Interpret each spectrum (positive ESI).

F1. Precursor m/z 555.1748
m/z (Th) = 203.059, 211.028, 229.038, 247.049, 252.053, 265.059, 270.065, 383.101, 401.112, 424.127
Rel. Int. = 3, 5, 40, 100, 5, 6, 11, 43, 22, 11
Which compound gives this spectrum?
Unknown. Retention 4.5 min.

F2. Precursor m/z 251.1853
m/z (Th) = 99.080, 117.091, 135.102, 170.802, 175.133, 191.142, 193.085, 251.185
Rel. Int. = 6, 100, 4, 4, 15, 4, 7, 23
assignment = C6H11O+, C6H13O2+, C6H15O3+, -, C9H19O3+ (C3H8O2 lost), -, -, precursor
What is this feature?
C12H27O5+; most likely C12H26O5 as [M+H]+. No structure assigned. Class: Organooxygen compounds. Retention 4.6 min.
Candidates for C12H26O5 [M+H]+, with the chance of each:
  CC(O)COCC(C)OC(C)COCC(C)O 0.29
  Tetrapropylene glycol, CC(O)COC(C)COC(C)COC(C)CO 0.18
  CC(O)COC(C)COCC(C)OCC(C)O 0.17
  1-[2-[2-(2-hydroxypropoxy)propoxy]propoxy]propan-2-ol, CC(O)COCC(C)OCC(C)OCC(C)O 0.09
  3-[3-[3-(3-hydroxypropoxy)propoxy]propoxy]propan-1-ol, OCCCOCCCOCCCOCCCO 0.09
  other 0.18

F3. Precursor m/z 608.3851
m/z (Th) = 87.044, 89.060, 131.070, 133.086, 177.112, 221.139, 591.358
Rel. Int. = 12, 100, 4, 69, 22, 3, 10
assignment = C4H7O2+, C4H9O2+, -, C6H13O3+, C8H17O4+, C10H21O5+, -
Identity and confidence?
Level 3: C26H54O14 | [M+NH4]+ | HO-PEG13-OH or isomer | OCCOCCOCCOCCOCCOCCOCCOCCOCCOCCOCCOCCOCCO. Retention 4.6 min.

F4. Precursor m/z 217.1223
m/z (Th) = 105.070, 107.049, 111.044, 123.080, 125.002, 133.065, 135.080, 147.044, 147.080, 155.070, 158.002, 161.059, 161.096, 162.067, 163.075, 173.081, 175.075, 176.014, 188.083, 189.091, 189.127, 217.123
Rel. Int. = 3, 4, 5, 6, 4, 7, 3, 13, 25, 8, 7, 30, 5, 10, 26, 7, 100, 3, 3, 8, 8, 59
assignment = -, -, C6H7O2+, C8H11O+ (C6H6O lost), -, C9H9O+ (C5H8O lost), -, C9H7O2+ (C5H10 lost), C10H11O+ (C4H6O lost), -, -, C10H9O2+ (C4H8 lost), C11H13O+ (C3H4O lost), -, C10H11O2+ (C4H6 lost), -, C11H11O2+ (C3H6 lost), -, -, C12H13O2+ (C2H4 lost), C13H17O+ (CO lost), precursor
What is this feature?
Composition C14H17O2+; not identified further. Possibly formed in the source. Retention 4.6 min.

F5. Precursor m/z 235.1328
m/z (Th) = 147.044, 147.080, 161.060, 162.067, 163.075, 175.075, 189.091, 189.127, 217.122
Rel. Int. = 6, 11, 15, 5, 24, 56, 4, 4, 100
assignment = C9H7O2+ (C5H12O lost), C10H11O+ (C4H8O2 lost), C10H9O2+ (C4H10O lost), -, C10H11O2+ (C4H8O lost), C11H11O2+ (C3H8O lost), C12H13O2+ (C2H6O lost), C13H17O+ (CH2O2 lost), C14H17O2+ (H2O lost)
Which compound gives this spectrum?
Composition C14H19O3+; not identified further. Retention 4.6 min.

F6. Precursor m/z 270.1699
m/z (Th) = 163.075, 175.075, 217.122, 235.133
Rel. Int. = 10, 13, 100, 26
assignment = -, C11H11O2+ (C3H13NO2 lost), C14H17O2+ (2 H2O + NH3 lost), C14H19O3+ (H2O + NH3 lost)
What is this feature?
C14H24NO4+; most likely C14H20O4 as [M+NH4]+. No structure assigned. Retention 4.6 min.

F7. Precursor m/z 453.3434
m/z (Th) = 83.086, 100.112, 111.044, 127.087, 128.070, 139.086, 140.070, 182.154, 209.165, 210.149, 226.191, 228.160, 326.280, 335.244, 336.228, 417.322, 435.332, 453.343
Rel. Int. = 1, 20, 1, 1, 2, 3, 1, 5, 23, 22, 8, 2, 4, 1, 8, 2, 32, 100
assignment = C6H11+, C6H14N+, C6H7O2+, -, C6H10NO2+, C7H11N2O+, -, C11H20NO+, C12H21N2O+, C12H20NO2+, C12H24N3O+, C12H22NO3+, C18H36N3O2+, -, C18H30N3O3+, C24H41N4O2+ (2 H2O lost), C24H43N4O3+ (H2O lost), precursor
What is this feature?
Composition C24H45N4O4+; not identified further. Retention 4.7 min.

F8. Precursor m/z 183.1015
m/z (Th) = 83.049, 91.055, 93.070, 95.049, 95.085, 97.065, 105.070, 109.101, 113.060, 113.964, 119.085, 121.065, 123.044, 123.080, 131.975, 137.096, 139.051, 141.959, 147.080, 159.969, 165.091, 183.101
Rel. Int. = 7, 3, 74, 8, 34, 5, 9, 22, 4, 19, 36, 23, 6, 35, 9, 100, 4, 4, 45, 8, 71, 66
assignment = C5H7O+, -, C7H9+ (C3H6O3 lost), C6H7O+ (C4H8O2 lost), C7H11+ (C3H4O3 lost), C6H9O+ (C4H6O2 lost), C8H9+ (C2H6O3 lost), C8H13+ (C2H2O3 lost), -, -, C9H11+ (CH2O2 + H2O lost), C8H9O+ (C2H6O2 lost), C7H7O2+ (C3H8O lost), C8H11O+ (C2H4O2 lost), -, C9H13O+ (CH2O2 lost), -, -, C10H11O+ (2 H2O lost), -, C10H13O2+ (H2O lost), precursor
Best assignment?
C10H15O3+; most likely C10H14O3 as [M+H]+. No structure assigned. Retention 4.7 min.

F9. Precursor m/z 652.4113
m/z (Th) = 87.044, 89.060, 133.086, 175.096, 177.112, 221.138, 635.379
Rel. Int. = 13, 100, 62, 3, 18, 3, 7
assignment = C4H7O2+, C4H9O2+, C6H13O3+, C8H15O4+, C8H17O4+, C10H21O5+, -
Best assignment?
Formula C28H58O15, ion [M+NH4]+. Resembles HO-PEG14-OH (OCCOCCOCCOCCOCCOCCOCCOCCOCCOCCOCCOCCOCCOCCO) but not peak for peak; possibly an isomer. Retention 4.7 min.

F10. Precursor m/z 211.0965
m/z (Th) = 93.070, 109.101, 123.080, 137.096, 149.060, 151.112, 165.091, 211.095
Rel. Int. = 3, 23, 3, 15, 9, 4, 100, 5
assignment = -, C8H13+, -, C9H13O+ (C2H2O3 lost), C9H9O2+ (C2H6O2 lost), -, C10H13O2+ (CH2O2 lost), precursor
Best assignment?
Composition C11H15O4+; not identified further. Retention 4.8 min.

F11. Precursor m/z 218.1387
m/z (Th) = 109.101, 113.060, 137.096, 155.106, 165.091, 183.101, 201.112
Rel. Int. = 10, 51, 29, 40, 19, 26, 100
assignment = C8H13+, C6H9O2+, C9H13O+ (CH7NO3 lost), C9H15O2+ (CH5NO2 lost), C10H13O2+ (2 H2O + NH3 lost), C10H15O3+ (H2O + NH3 lost), C10H17O4+ (NH3 lost)
What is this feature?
Composition C10H20NO4+; not identified further. Retention 4.9 min.

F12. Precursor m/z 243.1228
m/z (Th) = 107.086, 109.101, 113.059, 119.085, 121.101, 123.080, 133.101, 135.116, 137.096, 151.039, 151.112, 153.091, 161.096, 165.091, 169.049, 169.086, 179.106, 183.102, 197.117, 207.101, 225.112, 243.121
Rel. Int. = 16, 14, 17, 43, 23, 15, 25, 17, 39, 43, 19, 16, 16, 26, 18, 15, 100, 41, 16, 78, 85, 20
assignment = C8H11+, C8H13+, C6H9O2+, C9H11+, C9H13+, C8H11O+, C10H13+, C10H15+, C9H13O+, -, C10H15O+ (C2H4O4 lost), C9H13O2+ (C3H6O3 lost), C11H13O+ (CH6O4 lost), C10H13O2+ (C2H6O3 lost), C8H9O4+ (C4H10O lost), C9H13O3+ (C3H6O2 lost), C11H15O2+ (CH2O2 + H2O lost), C10H15O3+ (C2H4O2 lost), C11H17O3+ (CH2O2 lost), C12H15O3+ (2 H2O lost), C12H17O4+ (H2O lost), precursor
What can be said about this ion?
C12H19O5+; most likely C12H18O5 as [M+H]+. No structure assigned. Retention 4.9 min.

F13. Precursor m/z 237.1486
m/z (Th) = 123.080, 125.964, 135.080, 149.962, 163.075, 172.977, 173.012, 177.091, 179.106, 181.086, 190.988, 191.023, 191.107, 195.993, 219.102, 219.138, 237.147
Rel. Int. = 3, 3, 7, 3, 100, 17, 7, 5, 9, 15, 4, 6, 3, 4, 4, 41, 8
assignment = -, -, C9H11O+, -, C10H11O2+ (C4H10O lost), -, -, C11H13O2+ (C3H8O lost), C11H15O2+ (C3H6O lost), C10H13O3+ (C4H8 lost), -, -, -, -, -, C14H19O2+ (H2O lost), precursor
Annotation?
Composition C14H21O3+; not identified further. Retention 4.9 min.

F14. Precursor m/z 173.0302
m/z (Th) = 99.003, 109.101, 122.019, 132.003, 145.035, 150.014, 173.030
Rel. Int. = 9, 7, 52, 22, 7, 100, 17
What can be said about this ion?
Not annotated. Retention 5.0 min.

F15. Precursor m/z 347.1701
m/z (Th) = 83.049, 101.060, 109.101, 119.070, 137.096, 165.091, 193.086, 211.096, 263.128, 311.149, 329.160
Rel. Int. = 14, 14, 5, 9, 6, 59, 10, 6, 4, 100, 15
assignment = C5H7O+, C5H9O2+, C8H13+, C5H11O3+, C9H13O+, C10H13O2+, -, C11H15O4+, -, C16H23O6+ (2 H2O lost), C16H25O7+ (H2O lost)
Identity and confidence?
Tentative composition C16H27O8+. Retention 5.0 min.

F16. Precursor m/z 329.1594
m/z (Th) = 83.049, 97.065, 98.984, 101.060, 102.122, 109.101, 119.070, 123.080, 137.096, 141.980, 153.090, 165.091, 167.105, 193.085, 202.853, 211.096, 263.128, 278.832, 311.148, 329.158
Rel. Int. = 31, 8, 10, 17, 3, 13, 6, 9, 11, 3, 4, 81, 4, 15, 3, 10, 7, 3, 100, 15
assignment = C5H7O+, C6H9O+, -, C5H9O2+, -, C8H13+, C5H11O3+, C8H11O+, C9H13O+, -, C9H13O2+, C10H13O2+, -, C11H13O3+, -, C11H15O4+, C15H19O4+ (CH6O3 lost), -, C16H23O6+ (H2O lost), precursor
Annotation?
C16H25O7+; most likely C16H24O7 as [M+H]+. No structure assigned. Retention 5.0 min.

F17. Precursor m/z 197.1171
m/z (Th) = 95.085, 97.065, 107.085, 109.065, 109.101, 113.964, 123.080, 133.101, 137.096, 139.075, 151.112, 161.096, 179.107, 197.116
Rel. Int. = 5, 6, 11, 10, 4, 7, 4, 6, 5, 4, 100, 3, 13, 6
assignment = C7H11+, C6H9O+, C8H11+ (C3H6O3 lost), C7H9O+ (C4H8O2 lost), C8H13+ (C3H4O3 lost), -, -, C10H13+ (CH2O2 + H2O lost), C9H13O+ (C2H4O2 lost), C8H11O2+ (C3H6O lost), C10H15O+ (CH2O2 lost), -, C11H15O2+ (H2O lost), precursor
Best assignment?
C11H17O3+; most likely C11H16O3 as [M+H]+. No structure assigned. Retention 5.0 min.

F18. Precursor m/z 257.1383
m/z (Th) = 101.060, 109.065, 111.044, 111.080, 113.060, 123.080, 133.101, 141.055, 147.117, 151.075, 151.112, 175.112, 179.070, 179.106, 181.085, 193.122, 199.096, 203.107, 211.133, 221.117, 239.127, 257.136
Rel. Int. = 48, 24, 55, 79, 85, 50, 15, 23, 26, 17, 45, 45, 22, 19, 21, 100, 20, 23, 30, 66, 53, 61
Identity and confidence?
No confident match or formula. Retention 5.0 min.

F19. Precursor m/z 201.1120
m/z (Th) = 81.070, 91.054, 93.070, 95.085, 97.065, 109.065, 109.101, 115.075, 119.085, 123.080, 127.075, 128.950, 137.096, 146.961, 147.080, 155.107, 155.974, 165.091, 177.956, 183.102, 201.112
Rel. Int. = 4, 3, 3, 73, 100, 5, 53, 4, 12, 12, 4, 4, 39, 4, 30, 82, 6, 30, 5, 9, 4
assignment = C6H9+, -, -, C7H11+, C6H9O+, C7H9O+ (C3H8O3 lost), C8H13+ (C2H4O4 lost), C6H11O2+ (C4H6O2 lost), C9H11+ (CH6O4 lost), C8H11O+ (C2H6O3 lost), -, -, C9H13O+ (CH2O2 + H2O lost), -, C10H11O+ (3 H2O lost), C9H15O2+ (CH2O2 lost), -, C10H13O2+ (2 H2O lost), -, C10H15O3+ (H2O lost), precursor
Best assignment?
Composition C10H17O4+; not identified further. Retention 5.1 min.

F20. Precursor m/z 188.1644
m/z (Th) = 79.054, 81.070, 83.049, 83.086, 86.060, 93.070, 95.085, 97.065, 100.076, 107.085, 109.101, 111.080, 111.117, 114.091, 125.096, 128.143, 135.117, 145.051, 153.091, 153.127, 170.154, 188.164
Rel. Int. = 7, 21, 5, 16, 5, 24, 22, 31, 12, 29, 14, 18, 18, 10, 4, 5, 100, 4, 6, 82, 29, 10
assignment = C6H7+, C6H9+, C5H7O+, C6H11+, C4H8NO+, C7H9+ (C3H13NO2 lost), C7H11+ (C3H11NO2 lost), C6H9O+ (C4H13NO lost), C5H10NO+ (C5H12O lost), C8H11+ (C2H11NO2 lost), C8H13+ (C2H9NO2 lost), C7H11O+ (C3H11NO lost), C8H15+ (C2H7NO2 lost), C6H12NO+ (C4H10O lost), C8H13O+ (C2H9NO lost), C8H18N+ (C2H4O2 lost), C10H15+ (2 H2O + NH3 lost), -, -, C10H17O+ (H2O + NH3 lost), C10H20NO+ (H2O lost), precursor
Which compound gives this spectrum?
Composition C10H22NO2+; not identified further. Retention 5.1 min.

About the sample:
Instrument: Q Exactive
Run type: blank
Project: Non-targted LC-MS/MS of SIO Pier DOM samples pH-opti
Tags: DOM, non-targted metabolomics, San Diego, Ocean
